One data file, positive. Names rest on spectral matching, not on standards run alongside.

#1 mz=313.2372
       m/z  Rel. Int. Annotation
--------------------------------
  159.1169        265
  149.1323        263  C11H17+
  147.1169        336  C11H15+
  145.1014        324
  135.1167        568  C10H15+
  133.1012        279  C10H13+
  121.1013       1000
  119.0860        383
  109.1015        811   C8H13+
  107.0859        715   C8H11+
   95.0860        697   C7H11+
   93.0703        656    C7H9+
   85.0653        353
   83.0862        274   C6H11+
   81.0705        740    C6H9+
   79.0548        473
   69.0706        302    C5H9+
   67.0548        485    C5H7+
Call: Tentative: FA 18:2;O2 (C18H32O4, [M+H]+). Class: fatty acid. Retention 5.6 min.

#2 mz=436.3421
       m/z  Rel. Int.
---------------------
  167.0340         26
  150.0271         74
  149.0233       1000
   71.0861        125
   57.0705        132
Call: Unknown. Retention 8.3 min.

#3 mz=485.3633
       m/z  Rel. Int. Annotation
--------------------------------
  217.1948        313
  203.1794        448
  193.1225        156
  189.1641        153  C14H21+
  175.1483        149  C13H19+
  161.1325       1000  C12H17+
  147.1168        340  C11H15+
  135.1169        252  C10H15+
  133.1012        511  C10H13+
  121.1013        437
  119.0857        199   C9H11+
  109.1015        982   C8H13+
  107.0859        605   C8H11+
  105.0702        162    C8H9+
   95.0859        550   C7H11+
   93.0703        191    C7H9+
   81.0704        293    C6H9+
   69.0705        152    C5H9+
Call: Level 3: C31H48O4 | [M+H]+ | CC12CCC3(C)CCC(C)(C(=O)OC)CC3=C1CC(=O)C1C3(C)CCC(O)C(C)(C)C3CCC12C or isomer Could also be Methyl glycyrrhetinate (COC(=O)C1(C)CCC2(C)CCC3(C)C(=CC(=O)C4C5(C)CCC(O)C(C)(C)C5CCC43C)C2C1). Retention 6.8 min.

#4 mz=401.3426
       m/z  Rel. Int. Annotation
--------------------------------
  283.2635        401
  189.1638        263  C14H21+
  175.1481        867  C13H19+
  163.1481        352  C12H19+
  161.1325        416  C12H17+
  149.1326        479  C11H17+
  147.1167        407  C11H15+
  135.1169        346  C10H15+
  133.1014        279  C10H13+
  127.1119        406  C8H15O+
  123.1169        371   C9H15+
  121.1014        500
  119.0857        223   C9H11+
  109.1015        823   C8H13+
  107.0859        444   C8H11+
   95.0859       1000   C7H11+
   81.0704        415    C6H9+
   69.0705        210    C5H9+
Call: [M+H]+ of C27H44O2. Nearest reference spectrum 24-oxocholesterol (LMST01010133), CC(C)C(=O)CCC(C)C1CCC2C3CC=C4CC(O)CCC4(C)C3CCC12C; the fit is partial, so an isomer is as likely. Retention 7.6 min.

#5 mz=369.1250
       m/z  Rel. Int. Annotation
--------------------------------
  369.1248       1000 C21H22O4P+ precursor
  279.0779         65 C14H16O4P+ loss of C7H6
  275.0829         65 C15H16O3P+ loss of C6H6O
  261.0674        276 C14H14O3P+
  256.1244        101 C20H16+•
  243.0560         39
  199.1113         42 C14H15O+
  189.0307         42 C7H10O4P+
  181.1010        105  C14H13+
  180.0930        113 C14H12+•
  179.0855         40  C14H11+
  166.0777        330 C13H10+•
  165.0698        164   C13H9+
  109.0653         33   C7H9O+
  107.0493         43   C7H7O+
  105.0702        273
   91.0546        109    C7H7+
   79.0547         49    C6H7+
Call: [M+H]+ of C21H21O4P. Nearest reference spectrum Tris(4-methylphenyl) phosphate, Cc1ccc(OP(=O)(Oc2ccc(C)cc2)Oc2ccc(C)cc2)cc1; the fit is partial, so an isomer is as likely. The spectrum does not separate it from Tri-o-tolyl phosphate (Cc1ccccc1OP(=O)(Oc1ccccc1C)Oc1ccccc1C). Retention 6.5 min.

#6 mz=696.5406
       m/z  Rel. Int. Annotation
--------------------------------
  311.2941        118
  280.2632         70 C18H34NO+
  263.2561        287
  262.2527       1000 C18H32N+
  250.2525        101 C17H32N+
  135.1168         38  C10H15+
  121.1014         71
  119.0857         40   C9H11+
  107.0858         49   C8H11+
   96.0811         46  C6H10N+
   95.0859         70   C7H11+
   94.0655         83   C6H8N+
   93.0703         64    C7H9+
   85.0288         37
   81.0704         71
   79.0548         42
   69.0705         47
   67.0549         58
Call: Level 3: C40H73NO8 | [M+H]+ | HexCer 18:2;O2/16:1 or isomer. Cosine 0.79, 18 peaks. Retention 8.9 min.

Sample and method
Species: Euphorbiaceae
Mass spectrometer: Q-Exactive Plus
Preparation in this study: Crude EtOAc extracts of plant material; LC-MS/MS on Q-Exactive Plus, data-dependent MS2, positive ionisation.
Method: Q-Exactive Plus, ddMS2, positive mode
Material: plant crude extract
Setting: New Caledonia
Extract: ethyl acetate
Dataset: New Caledonian Euphorbiaceae part2
Accession: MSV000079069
